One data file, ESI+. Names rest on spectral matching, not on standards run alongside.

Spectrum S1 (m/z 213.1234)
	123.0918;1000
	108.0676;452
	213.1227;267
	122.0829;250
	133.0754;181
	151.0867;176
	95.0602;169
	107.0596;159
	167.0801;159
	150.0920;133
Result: C10H17N2O3+; most likely C10H16N2O3 as [M+H]+. No structure assigned. Retention time: 0.3 min.
Annotated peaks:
- 95.0602 = C5H7N2+
- 107.0596 = C6H7N2+
- 108.0676 = C6H8N2+•
- 122.0829 = C7H10N2+•
- 123.0918 = C7H11N2+ loss of C3H6O3
- 133.0754 = C8H9N2+ loss of C2H8O3
- 150.0920 = C9H12NO+ loss of CH5NO2
- 151.0867 = C8H11N2O+ loss of C2H6O2
- 167.0801 = C8H11N2O2+ loss of C2H6O
- 213.1227 = C10H17N2O3+ (precursor)

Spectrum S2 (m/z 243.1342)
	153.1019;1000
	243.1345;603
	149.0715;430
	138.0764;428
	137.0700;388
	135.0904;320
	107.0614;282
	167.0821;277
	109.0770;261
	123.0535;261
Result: C11H19N2O4+; most likely C11H18N2O4 as [M+H]+. No structure assigned. Retention time: 0.3 min.
Annotated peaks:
- 107.0614 = C6H7N2+
- 109.0770 = C6H9N2+
- 137.0700 = C7H9N2O+
- 138.0764 = C4H12NO4+
- 149.0715 = C8H9N2O+ loss of C3H10O3
- 153.1019 = C8H13N2O+ loss of C3H6O3
- 167.0821 = C8H11N2O2+ loss of C3H8O2
- 243.1345 = C11H19N2O4+ (precursor)

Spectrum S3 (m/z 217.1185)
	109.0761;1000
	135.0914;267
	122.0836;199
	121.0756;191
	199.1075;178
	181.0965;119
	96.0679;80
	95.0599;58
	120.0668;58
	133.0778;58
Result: C9H17N2O4+; most likely C9H16N2O4 as [M+H]+. No structure assigned. Class: Azoles. Retention time: 0.4 min.
Annotated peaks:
- 95.0599 = C5H7N2+
- 109.0761 = C6H9N2+
- 121.0756 = C7H9N2+ loss of C2H8O4
- 122.0836 = C7H10N2+•
- 181.0965 = C9H13N2O2+ loss of 2 H2O
- 199.1075 = C9H15N2O3+ loss of H2O

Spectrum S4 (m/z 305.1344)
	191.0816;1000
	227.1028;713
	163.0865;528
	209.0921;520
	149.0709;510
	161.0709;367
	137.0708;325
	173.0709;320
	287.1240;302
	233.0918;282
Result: C12H20N2O7, [M+H]+: Deoxyfructosazine or an isomer (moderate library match). OCC(O)C(O)Cc1cnc(C(O)C(O)C(O)CO)cn1. Retention time: 0.4 min.
Annotated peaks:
- 137.0708 = C7H9N2O+
- 149.0709 = C8H9N2O+
- 161.0709 = C9H9N2O+
- 163.0865 = C9H11N2O+
- 173.0709 = C10H9N2O+
- 191.0816 = C10H11N2O2+
- 209.0921 = C10H13N2O3+ loss of C2H8O4
- 227.1028 = C10H15N2O4+ loss of C2H6O3
- 233.0918 = C12H13N2O3+ loss of H8O4
- 287.1240 = C12H19N2O6+ loss of H2O

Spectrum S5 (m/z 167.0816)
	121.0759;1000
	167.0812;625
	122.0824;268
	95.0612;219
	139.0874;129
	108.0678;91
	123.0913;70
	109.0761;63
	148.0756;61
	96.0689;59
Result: Composition C8H11N2O2+; not identified further. Retention time: 0.4 min.
Annotated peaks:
- 95.0612 = C5H7N2+ loss of C3H4O2
- 109.0761 = C6H9N2+ loss of C2H2O2
- 121.0759 = C7H9N2+ loss of CH2O2
- 123.0913 = C7H11N2+ loss of CO2
- 139.0874 = C7H11N2O+ loss of CO
- 167.0812 = C8H11N2O2+ (precursor)

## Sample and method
Organism or sample type: Solanum tuberosum
Acquired on: maXis Impact
Study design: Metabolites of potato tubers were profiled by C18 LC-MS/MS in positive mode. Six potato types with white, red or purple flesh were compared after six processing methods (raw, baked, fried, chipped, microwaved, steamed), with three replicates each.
Material: potato tuber
Strain: Russet Burbank
Treatment: Chips
Method: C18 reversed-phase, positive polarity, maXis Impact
Flesh color: White
Dataset: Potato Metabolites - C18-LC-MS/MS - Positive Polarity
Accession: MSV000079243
